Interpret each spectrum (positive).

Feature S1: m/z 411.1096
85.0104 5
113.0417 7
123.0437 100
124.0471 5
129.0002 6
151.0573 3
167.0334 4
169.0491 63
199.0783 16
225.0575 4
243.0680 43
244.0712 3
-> Likely formula C19H22O8S ([M+H]+, ion C19H23O8S+). (p = 0.98). Elutes at 4.1 min.
Fragment ions: 243.0680 C11H15O4S+; 199.0783 C10H15O2S+; 169.0491 C8H9O4+; 129.0002 C5H5O2S+; 123.0437 C7H7O2+; 113.0417 C6H9S+; 85.0104 C4H5S+
Structure candidates for C19H22O8S [M+H]+, most likely first: Cyclothiocurvularin A, CC1CCCC2SCC(O)(C(=O)O)C2C(=O)c2c(O)cc(O)cc2CC(=O)O1 (0.31); not listed (0.69)

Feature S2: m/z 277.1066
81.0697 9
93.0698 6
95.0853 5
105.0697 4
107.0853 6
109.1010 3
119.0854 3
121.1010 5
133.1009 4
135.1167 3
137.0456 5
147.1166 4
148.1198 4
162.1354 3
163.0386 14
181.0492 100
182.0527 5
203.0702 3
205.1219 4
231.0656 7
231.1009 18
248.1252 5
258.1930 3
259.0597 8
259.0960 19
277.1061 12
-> Composition C15H17O5+; not identified further. (p = 1.00). Elutes at 4.1 min.
Fragment ions: 277.1061 C15H17O5+ (precursor); 259.0960 C15H15O4+; 231.1009 C14H15O3+; 231.0656 C13H11O4+; 181.0492 C9H9O4+; 163.0386 C9H7O3+; 133.1009 C10H13+; 107.0853 C8H11+; 95.0853 C7H11+; 93.0698 C7H9+; 81.0697 C6H9+

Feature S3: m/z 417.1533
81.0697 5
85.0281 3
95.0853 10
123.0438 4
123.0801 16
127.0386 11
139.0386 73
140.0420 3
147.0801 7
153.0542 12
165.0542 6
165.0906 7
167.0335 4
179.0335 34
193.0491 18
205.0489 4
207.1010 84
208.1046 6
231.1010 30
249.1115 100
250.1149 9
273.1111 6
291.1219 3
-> Composition C22H25O8+; not identified further. (p = 1.00). Elutes at 4.1 min.
Fragment ions: 273.1111 C16H17O4+; 249.1115 C14H17O4+; 231.1010 C14H15O3+; 207.1010 C12H15O3+; 193.0491 C10H9O4+; 179.0335 C9H7O4+; 165.0906 C10H13O2+; 165.0542 C9H9O3+; 153.0542 C8H9O3+; 147.0801 C10H11O+; 139.0386 C7H7O3+; 127.0386 C6H7O3+; 123.0801 C8H11O+; 123.0438 C7H7O2+; 95.0853 C7H11+; 81.0697 C6H9+

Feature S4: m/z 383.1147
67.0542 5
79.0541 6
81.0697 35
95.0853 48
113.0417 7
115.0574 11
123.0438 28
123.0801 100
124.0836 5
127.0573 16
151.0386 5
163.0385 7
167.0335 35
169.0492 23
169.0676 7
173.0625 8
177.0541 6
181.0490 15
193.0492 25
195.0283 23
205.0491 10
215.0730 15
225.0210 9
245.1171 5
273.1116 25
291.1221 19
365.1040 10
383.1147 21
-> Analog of Sumalarin C (CC1CCCC(SCC(O)C(=O)O)CC(=O)c2c(O)cc(O)cc2CC(=O)O1); mass difference -30.0106, -CH2O. Ion C18H23O7S+, neutral C18H22O7S. The formula is firmer than the structure. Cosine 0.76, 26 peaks. Elutes at 4.1 min.
Fragment ions: 383.1147 C18H23O7S+ (precursor); 291.1221 C16H19O5+; 273.1116 C16H17O4+; 245.1171 C15H17O3+; 215.0730 C10H15O3S+; 205.0491 C11H9O4+; 195.0283 C9H7O5+; 193.0492 C10H9O4+; 181.0490 C9H9O4+; 177.0541 C10H9O3+; 173.0625 C8H13O2S+; 169.0492 C8H9O4+; 167.0335 C8H7O4+; 163.0385 C9H7O3+; 151.0386 C8H7O3+; 123.0801 C8H11O+; 123.0438 C7H7O2+; 95.0853 C7H11+; 81.0697 C6H9+; 79.0541 C6H7+

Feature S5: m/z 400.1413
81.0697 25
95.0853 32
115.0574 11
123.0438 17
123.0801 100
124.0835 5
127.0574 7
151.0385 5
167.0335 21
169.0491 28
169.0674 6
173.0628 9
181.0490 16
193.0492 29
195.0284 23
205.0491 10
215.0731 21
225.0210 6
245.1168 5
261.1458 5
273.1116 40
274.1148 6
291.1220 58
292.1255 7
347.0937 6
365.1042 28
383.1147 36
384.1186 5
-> Likely formula C18H22O7S ([M+NH4]+, ion C18H26NO7S+). (p = 1.00). Elutes at 4.1 min.
Fragment ions: 383.1147 C18H23O7S+; 365.1042 C18H21O6S+; 347.0937 C18H19O5S+; 291.1220 C16H19O5+; 273.1116 C16H17O4+; 245.1168 C15H17O3+; 225.0210 C10H9O4S+; 215.0731 C10H15O3S+; 205.0491 C11H9O4+; 195.0284 C9H7O5+; 193.0492 C10H9O4+; 181.0490 C9H9O4+; 173.0628 C8H13O2S+; 169.0674 C9H13OS+; 169.0491 C8H9O4+; 167.0335 C8H7O4+; 151.0385 C8H7O3+; 127.0574 C7H11S+; 123.0801 C8H11O+; 123.0438 C7H7O2+; 115.0574 C6H11S+; 95.0853 C7H11+; 81.0697 C6H9+
Structure candidates for C18H22O7S [M+NH4]+, most likely first: CC1CCCC(SCC(=O)O)CC(=O)c2c(O)cc(O)cc2CC(=O)O1 (in silico) (0.16); not listed (0.84)

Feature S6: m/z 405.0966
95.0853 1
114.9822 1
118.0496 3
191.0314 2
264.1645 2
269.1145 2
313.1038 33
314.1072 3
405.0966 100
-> Likely formula C18H22O7S ([M+Na]+, ion C18H22NaO7S+). Likely class: Macrolides and analogues. (p = 0.97). Elutes at 4.1 min.
Fragment ions: 405.0966 C18H22NaO7S+ (precursor); 313.1038 C16H18NaO5+; 269.1145 C15H18NaO3+; 191.0314 C8H8NaO4+
Structure candidates for C18H22O7S [M+Na]+, most likely first: CC1CCCC(SCC(=O)O)CC(=O)c2c(O)cc(O)cc2CC(=O)O1 (in silico) (0.16); not listed (0.84)

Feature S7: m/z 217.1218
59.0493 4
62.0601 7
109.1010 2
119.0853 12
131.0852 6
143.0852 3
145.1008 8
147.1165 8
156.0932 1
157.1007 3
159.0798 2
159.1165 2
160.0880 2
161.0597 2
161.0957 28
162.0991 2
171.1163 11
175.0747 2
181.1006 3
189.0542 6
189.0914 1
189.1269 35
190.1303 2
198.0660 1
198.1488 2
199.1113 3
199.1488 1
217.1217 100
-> Composition C14H17O2+; not identified further. (p = 1.00). Elutes at 4.1 min.
Fragment ions: 217.1217 C14H17O2+ (precursor); 199.1113 C14H15O+; 189.1269 C13H17O+; 181.1006 C14H13+; 175.0747 C11H11O2+; 171.1163 C13H15+; 161.0957 C11H13O+; 161.0597 C10H9O2+; 159.1165 C12H15+; 159.0798 C11H11O+; 157.1007 C12H13+; 147.1165 C11H15+; 145.1008 C11H13+; 143.0852 C11H11+; 131.0852 C10H11+; 119.0853 C9H11+; 109.1010 C8H13+; 59.0493 C3H7O+

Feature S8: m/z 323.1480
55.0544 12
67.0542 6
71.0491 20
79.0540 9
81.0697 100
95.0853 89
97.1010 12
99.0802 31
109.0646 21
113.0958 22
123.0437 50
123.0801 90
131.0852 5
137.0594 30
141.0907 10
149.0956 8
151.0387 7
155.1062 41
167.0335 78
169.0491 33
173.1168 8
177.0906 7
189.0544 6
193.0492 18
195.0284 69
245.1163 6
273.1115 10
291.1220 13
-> Composition C17H23O6+; not identified further. (p = 1.00). Elutes at 4.2 min.
Fragment ions: 291.1220 C16H19O5+; 273.1115 C16H17O4+; 245.1163 C15H17O3+; 195.0284 C9H7O5+; 193.0492 C10H9O4+; 189.0544 C11H9O3+; 177.0906 C11H13O2+; 173.1168 C9H17O3+; 169.0491 C8H9O4+; 167.0335 C8H7O4+; 155.1062 C9H15O2+; 151.0387 C8H7O3+; 149.0956 C10H13O+; 141.0907 C8H13O2+; 137.0594 C8H9O2+; 131.0852 C10H11+; 123.0801 C8H11O+; 123.0437 C7H7O2+; 113.0958 C7H13O+; 109.0646 C7H9O+; 99.0802 C6H11O+; 97.1010 C7H13+; 95.0853 C7H11+; 81.0697 C6H9+; 79.0540 C6H7+; 71.0491 C4H7O+; 67.0542 C5H7+; 55.0544 C4H7+

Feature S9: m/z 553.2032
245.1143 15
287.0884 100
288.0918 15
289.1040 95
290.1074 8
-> Likely formula C28H34O10 ([M+Na]+, ion C28H34NaO10+). (p = 0.90). Elutes at 4.2 min.
Fragment ions: 289.1040 C14H18NaO5+; 287.0884 C14H16NaO5+; 245.1143 C13H18NaO3+

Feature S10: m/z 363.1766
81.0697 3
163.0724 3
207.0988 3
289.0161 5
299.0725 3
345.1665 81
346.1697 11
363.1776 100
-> Likely formula C18H28O6 ([M+Na]+, ion C18H28NaO6+). (p = 0.93). Elutes at 4.2 min.
Fragment ions: 363.1776 C18H28NaO6+ (precursor); 345.1665 C18H26NaO5+

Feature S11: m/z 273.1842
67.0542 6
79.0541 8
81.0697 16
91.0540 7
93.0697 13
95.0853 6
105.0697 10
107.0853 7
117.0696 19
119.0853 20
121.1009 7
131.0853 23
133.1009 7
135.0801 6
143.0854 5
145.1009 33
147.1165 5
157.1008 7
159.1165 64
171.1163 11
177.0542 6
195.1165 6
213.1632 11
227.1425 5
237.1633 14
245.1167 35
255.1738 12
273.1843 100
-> Composition C18H25O2+; not identified further. (p = 1.00). Elutes at 4.3 min.
Fragment ions: 273.1843 C18H25O2+ (precursor); 255.1738 C18H23O+; 237.1633 C18H21+; 227.1425 C16H19O+; 213.1632 C16H21+; 195.1165 C15H15+; 171.1163 C13H15+; 159.1165 C12H15+; 157.1008 C12H13+; 147.1165 C11H15+; 145.1009 C11H13+; 143.0854 C11H11+; 135.0801 C9H11O+; 133.1009 C10H13+; 131.0853 C10H11+; 119.0853 C9H11+; 117.0696 C9H9+; 107.0853 C8H11+; 105.0697 C8H9+; 95.0853 C7H11+; 93.0697 C7H9+; 91.0540 C7H7+; 81.0697 C6H9+; 79.0541 C6H7+; 67.0542 C5H7+

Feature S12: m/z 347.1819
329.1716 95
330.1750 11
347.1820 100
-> Likely formula C18H28O5 ([M+Na]+, ion C18H28NaO5+). (p = 0.96). Elutes at 4.3 min.
Fragment ions: 347.1820 C18H28NaO5+ (precursor); 329.1716 C18H26NaO4+
Structure candidates for C18H28O5 [M+Na]+, most likely first: Hymeglusin, CC(=CC(=O)O)C=C(C)CC(C)CCCCC1OC(=O)C1CO (0.24); CCC1C(=O)CC(O)C1C=CC(O)CC=CCCCCC(=O)O (0.07); CCC(O)C=CC1C(O)CC(=O)C1CC=CCCCCC(=O)O (0.04); CCC=CCC1C(O)CC(=O)C1C=CC(O)CCCCC(=O)O (0.04); not listed (0.61)

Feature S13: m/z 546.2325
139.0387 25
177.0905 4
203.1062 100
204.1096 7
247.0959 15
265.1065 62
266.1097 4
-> Likely formula C14H16O5 ([2M+NH4]+, ion C28H36NO10+). Another ion of the same compound would help confirm this. (p = 0.91). Elutes at 4.3 min.
Fragment ions: 265.1065 C14H17O5+; 247.0959 C14H15O4+; 203.1062 C13H15O2+; 139.0387 C7H7O3+

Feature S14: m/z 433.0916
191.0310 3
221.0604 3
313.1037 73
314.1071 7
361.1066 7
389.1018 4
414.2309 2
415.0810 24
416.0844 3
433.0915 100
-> Likely formula C19H22O8S ([M+Na]+, ion C19H22NaO8S+). Likely class: Macrolides and analogues. (p = 0.99). Elutes at 4.3 min.
Fragment ions: 433.0915 C19H22NaO8S+ (precursor); 415.0810 C19H20NaO7S+; 389.1018 C18H22NaO6S+; 361.1066 C17H22NaO5S+; 313.1037 C16H18NaO5+; 221.0604 C10H14NaO2S+; 191.0310 C8H8NaO4+
Structure candidates for C19H22O8S [M+Na]+, most likely first: CC1CCCC(SCC(=O)C(=O)O)CC(=O)c2c(O)cc(O)cc2CC(=O)O1 (in silico) (0.16); Cyclothiocurvularin A, CC1CCCC2SCC(O)(C(=O)O)C2C(=O)c2c(O)cc(O)cc2CC(=O)O1 (0.04); not listed (0.80)

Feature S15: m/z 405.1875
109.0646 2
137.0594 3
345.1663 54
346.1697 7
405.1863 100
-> Likely formula C20H30O7 ([M+Na]+, ion C20H30NaO7+). (p = 0.95). Elutes at 4.5 min.
Fragment ions: 405.1863 C20H30NaO7+ (precursor); 345.1663 C18H26NaO5+; 137.0594 C8H9O2+
Structure candidates for C20H30O7 [M+Na]+, most likely first: CC(=O)OCC1(C)C(OC(C)=O)CCC2(C)C(CCC(=O)O)C(=O)CCC12 (0.05); COC1C=C(C)CC(O)C2(O)C(CC2(C)COC(C)=O)C(COC(C)=O)=C1 (0.04); CC(=O)OCC12CCC(C)=CC1OC1C(O)C(OC(C)=O)C2(C)C1(C)CO (0.04); not listed (0.87)

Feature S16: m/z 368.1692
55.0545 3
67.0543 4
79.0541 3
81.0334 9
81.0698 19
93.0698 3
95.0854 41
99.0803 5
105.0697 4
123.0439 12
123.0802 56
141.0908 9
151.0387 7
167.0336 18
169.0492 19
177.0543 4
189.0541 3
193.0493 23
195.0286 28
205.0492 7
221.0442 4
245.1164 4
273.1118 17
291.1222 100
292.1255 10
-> Likely formula C18H22O7 ([M+NH4]+, ion C18H26NO7+). (p = 1.00). Elutes at 4.5 min.
Fragment ions: 291.1222 C16H19O5+; 273.1118 C16H17O4+; 245.1164 C15H17O3+; 205.0492 C11H9O4+; 195.0286 C9H7O5+; 193.0493 C10H9O4+; 177.0543 C10H9O3+; 169.0492 C8H9O4+; 167.0336 C8H7O4+; 151.0387 C8H7O3+; 141.0908 C8H13O2+; 123.0802 C8H11O+; 123.0439 C7H7O2+; 99.0803 C6H11O+; 95.0854 C7H11+; 81.0698 C6H9+; 81.0334 C5H5O+; 67.0543 C5H7+
Structure candidates for C18H22O7 [M+NH4]+, most likely first: CC(=O)OC1CCCC(C)OC(=O)Cc2cc(O)cc(O)c2C(=O)C1 (in silico) (0.15); Alterchromanone A, CC(=O)OC(C)CCCC1CC(=O)c2c(CC(=O)O)cc(O)cc2O1 (0.06); not listed (0.79)

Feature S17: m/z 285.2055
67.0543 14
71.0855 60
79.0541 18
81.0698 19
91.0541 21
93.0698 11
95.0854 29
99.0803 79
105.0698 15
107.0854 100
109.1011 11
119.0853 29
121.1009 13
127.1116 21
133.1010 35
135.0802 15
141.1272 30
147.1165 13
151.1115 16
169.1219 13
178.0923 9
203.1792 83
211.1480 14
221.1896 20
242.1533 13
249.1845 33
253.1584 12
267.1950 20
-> Likely formula C16H28O4 ([M+H]+, ion C16H29O4+). (p = 0.81). Elutes at 4.5 min.
Fragment ions: 267.1950 C16H27O3+; 249.1845 C16H25O2+; 221.1896 C15H25O+; 203.1792 C15H23+; 169.1219 C10H17O2+; 151.1115 C10H15O+; 147.1165 C11H15+; 141.1272 C9H17O+; 135.0802 C9H11O+; 133.1010 C10H13+; 127.1116 C8H15O+; 119.0853 C9H11+; 109.1011 C8H13+; 107.0854 C8H11+; 105.0698 C8H9+; 99.0803 C6H11O+; 95.0854 C7H11+; 93.0698 C7H9+; 91.0541 C7H7+; 81.0698 C6H9+; 79.0541 C6H7+; 71.0855 C5H11+; 67.0543 C5H7+

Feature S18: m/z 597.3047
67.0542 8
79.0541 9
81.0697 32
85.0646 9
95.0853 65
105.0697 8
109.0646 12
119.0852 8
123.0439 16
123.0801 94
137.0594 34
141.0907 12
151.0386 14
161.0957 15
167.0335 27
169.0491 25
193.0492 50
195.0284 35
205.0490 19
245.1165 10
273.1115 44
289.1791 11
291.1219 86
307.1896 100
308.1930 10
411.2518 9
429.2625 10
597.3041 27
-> Best ion formula, uncertain: C34H45O9+. (p = 0.83). Elutes at 4.5 min.
Fragment ions: 597.3041 C34H45O9+ (precursor); 429.2625 C26H37O5+; 411.2518 C26H35O4+; 307.1896 C18H27O4+; 291.1219 C16H19O5+; 289.1791 C18H25O3+; 273.1115 C16H17O4+; 245.1165 C15H17O3+; 205.0490 C11H9O4+; 195.0284 C9H7O5+; 193.0492 C10H9O4+; 169.0491 C8H9O4+; 167.0335 C8H7O4+; 161.0957 C11H13O+; 151.0386 C8H7O3+; 141.0907 C8H13O2+; 137.0594 C8H9O2+; 123.0801 C8H11O+; 123.0439 C7H7O2+; 119.0852 C9H11+; 109.0646 C7H9O+; 105.0697 C8H9+; 95.0853 C7H11+; 85.0646 C5H9O+; 81.0697 C6H9+; 79.0541 C6H7+; 67.0542 C5H7+

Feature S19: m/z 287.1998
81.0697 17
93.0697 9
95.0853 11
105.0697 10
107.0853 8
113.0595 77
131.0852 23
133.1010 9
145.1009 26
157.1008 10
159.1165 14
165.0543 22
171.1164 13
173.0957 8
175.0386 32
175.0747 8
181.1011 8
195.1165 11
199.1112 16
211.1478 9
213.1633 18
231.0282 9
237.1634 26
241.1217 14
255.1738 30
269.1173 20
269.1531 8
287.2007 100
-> Composition C19H27O2+; not identified further. (p = 0.98). Elutes at 4.6 min.
Fragment ions: 287.2007 C19H27O2+ (precursor); 255.1738 C18H23O+; 237.1634 C18H21+; 213.1633 C16H21+; 211.1478 C16H19+; 199.1112 C14H15O+; 175.0747 C11H11O2+; 173.0957 C12H13O+; 171.1164 C13H15+; 159.1165 C12H15+; 157.1008 C12H13+; 145.1009 C11H13+; 133.1010 C10H13+; 131.0852 C10H11+; 113.0595 C6H9O2+; 107.0853 C8H11+; 105.0697 C8H9+; 95.0853 C7H11+; 93.0697 C7H9+; 81.0697 C6H9+

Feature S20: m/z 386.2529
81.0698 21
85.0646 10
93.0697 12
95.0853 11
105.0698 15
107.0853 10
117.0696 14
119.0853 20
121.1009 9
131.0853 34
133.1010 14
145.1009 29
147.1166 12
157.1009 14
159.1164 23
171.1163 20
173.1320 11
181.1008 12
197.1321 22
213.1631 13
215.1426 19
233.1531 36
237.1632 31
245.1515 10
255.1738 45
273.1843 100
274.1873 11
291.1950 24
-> Likely formula C20H32O6 ([M+NH4]+, ion C20H36NO6+). (p = 0.98). Elutes at 4.7 min.
Fragment ions: 291.1950 C18H27O3+; 273.1843 C18H25O2+; 255.1738 C18H23O+; 237.1632 C18H21+; 197.1321 C15H17+; 181.1008 C14H13+; 173.1320 C13H17+; 171.1163 C13H15+; 159.1164 C12H15+; 157.1009 C12H13+; 147.1166 C11H15+; 145.1009 C11H13+; 133.1010 C10H13+; 131.0853 C10H11+; 119.0853 C9H11+; 117.0696 C9H9+; 107.0853 C8H11+; 105.0698 C8H9+; 95.0853 C7H11+; 93.0697 C7H9+; 85.0646 C5H9O+; 81.0698 C6H9+

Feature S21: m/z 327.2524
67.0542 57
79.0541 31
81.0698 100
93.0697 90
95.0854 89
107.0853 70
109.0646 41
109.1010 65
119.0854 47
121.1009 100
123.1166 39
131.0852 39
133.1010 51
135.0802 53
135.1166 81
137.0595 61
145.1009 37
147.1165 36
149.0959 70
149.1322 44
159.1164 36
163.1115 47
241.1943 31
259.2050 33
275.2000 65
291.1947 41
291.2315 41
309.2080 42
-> Likely formula C19H34O4 ([M+H]+, ion C19H35O4+). (p = 0.92). Elutes at 4.7 min.
Fragment ions: 291.2315 C19H31O2+; 275.2000 C18H27O2+; 259.2050 C18H27O+; 241.1943 C18H25+; 163.1115 C11H15O+; 159.1164 C12H15+; 149.1322 C11H17+; 149.0959 C10H13O+; 147.1165 C11H15+; 145.1009 C11H13+; 137.0595 C8H9O2+; 135.1166 C10H15+; 135.0802 C9H11O+; 133.1010 C10H13+; 131.0852 C10H11+; 123.1166 C9H15+; 119.0854 C9H11+; 109.1010 C8H13+; 109.0646 C7H9O+; 107.0853 C8H11+; 95.0854 C7H11+; 93.0697 C7H9+; 81.0698 C6H9+; 79.0541 C6H7+; 67.0542 C5H7+

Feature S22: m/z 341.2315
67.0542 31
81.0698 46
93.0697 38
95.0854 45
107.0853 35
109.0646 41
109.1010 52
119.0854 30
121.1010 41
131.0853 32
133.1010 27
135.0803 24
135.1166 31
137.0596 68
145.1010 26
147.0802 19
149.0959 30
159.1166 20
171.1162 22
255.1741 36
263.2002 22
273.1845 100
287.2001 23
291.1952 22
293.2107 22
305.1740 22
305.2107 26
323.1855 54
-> Likely formula C19H32O5 ([M+H]+, ion C19H33O5+). (p = 0.94). Elutes at 4.7 min.
Fragment ions: 305.2107 C19H29O3+; 293.2107 C18H29O3+; 291.1952 C18H27O3+; 287.2001 C19H27O2+; 273.1845 C18H25O2+; 263.2002 C17H27O2+; 255.1741 C18H23O+; 171.1162 C13H15+; 159.1166 C12H15+; 149.0959 C10H13O+; 147.0802 C10H11O+; 145.1010 C11H13+; 137.0596 C8H9O2+; 135.1166 C10H15+; 135.0803 C9H11O+; 133.1010 C10H13+; 131.0853 C10H11+; 119.0854 C9H11+; 109.1010 C8H13+; 109.0646 C7H9O+; 107.0853 C8H11+; 95.0854 C7H11+; 93.0697 C7H9+; 81.0698 C6H9+; 67.0542 C5H7+

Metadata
Source: Alternaria
Mass spectrometer: Q Exactive
Study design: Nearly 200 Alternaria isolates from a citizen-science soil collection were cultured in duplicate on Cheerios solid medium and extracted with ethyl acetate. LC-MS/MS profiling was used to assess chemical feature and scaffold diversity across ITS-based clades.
Material: fungal culture extract
Extract: ethyl acetate
Method: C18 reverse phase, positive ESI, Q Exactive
Time: 3 weeks
Title: Chemical and Genetic Fungal Diversity
Accession: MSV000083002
